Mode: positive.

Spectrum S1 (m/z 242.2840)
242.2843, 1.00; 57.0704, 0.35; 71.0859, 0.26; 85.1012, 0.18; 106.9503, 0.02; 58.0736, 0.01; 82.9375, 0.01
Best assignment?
Ion formula C16H36N+; adduct and structure open. Likely class: Organonitrogen compounds. Elutes at 3.8 min.
Annotated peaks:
  57.0704: C4H9+
  71.0859: C5H11+
  85.1012: C6H13+
  242.2843: C16H36N+ (precursor)

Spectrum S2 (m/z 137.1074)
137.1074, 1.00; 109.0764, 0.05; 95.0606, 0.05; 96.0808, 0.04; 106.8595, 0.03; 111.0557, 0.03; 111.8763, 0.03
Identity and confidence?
Ion formula C8H13N2+; adduct and structure open. Elutes at 4.0 min.
Annotated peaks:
  95.0606: C5H7N2+
  96.0808: C6H10N+
  109.0764: C6H9N2+
  137.1074: C8H13N2+ (precursor)

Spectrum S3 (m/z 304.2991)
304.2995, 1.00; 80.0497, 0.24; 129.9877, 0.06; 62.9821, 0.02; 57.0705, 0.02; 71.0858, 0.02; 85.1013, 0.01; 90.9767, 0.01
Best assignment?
Cetylpyridinium, CCCCCCCCCCCCCCCC[n+]1ccccc1 or a close isomer (C21H38N, [M]+). Elutes at 4.2 min.
Annotated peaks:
  57.0705: C4H9+
  71.0858: C5H11+
  80.0497: C5H6N+
  85.1013: C6H13+
  304.2995: C21H38N+ (precursor)
Possible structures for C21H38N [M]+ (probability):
  0.92 Cetylpyridinium, CCCCCCCCCCCCCCCC[n+]1ccccc1
  0.08 something else

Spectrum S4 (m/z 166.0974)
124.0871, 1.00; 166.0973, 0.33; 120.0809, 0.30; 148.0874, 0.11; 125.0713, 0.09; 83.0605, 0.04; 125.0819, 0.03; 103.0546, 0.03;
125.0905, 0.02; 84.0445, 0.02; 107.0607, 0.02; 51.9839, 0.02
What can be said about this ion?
C8H12N3O+; most likely C8H11N3O as [M+H]+. No structure assigned. Elutes at 4.0 min.
Annotated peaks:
  83.0605: C4H7N2+
  124.0871: C6H10N3+
  125.0713: C6H9N2O+
  148.0874: C8H10N3+
  166.0973: C8H12N3O+ (precursor)

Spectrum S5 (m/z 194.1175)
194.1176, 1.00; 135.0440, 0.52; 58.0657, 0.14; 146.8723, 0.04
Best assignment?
C11H16NO2+; most likely C11H15NO2 as [M+H]+. No structure assigned. Elutes at 3.8 min.
Annotated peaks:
  58.0657: C3H8N+
  135.0440: C8H7O2+
  194.1176: C11H16NO2+ (precursor)
Possible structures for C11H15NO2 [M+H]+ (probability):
  0.13 1,3-Benzodioxolylbutanamine, CCC(N)Cc1ccc2c(c1)OCO2
  0.08 CNC(C)Cc1cccc(C(=O)O)c1 (in silico)
  0.06 3-[[ethyl(methyl)amino]methyl]benzoic acid, CCN(C)Cc1cccc(C(=O)O)c1
  0.73 something else
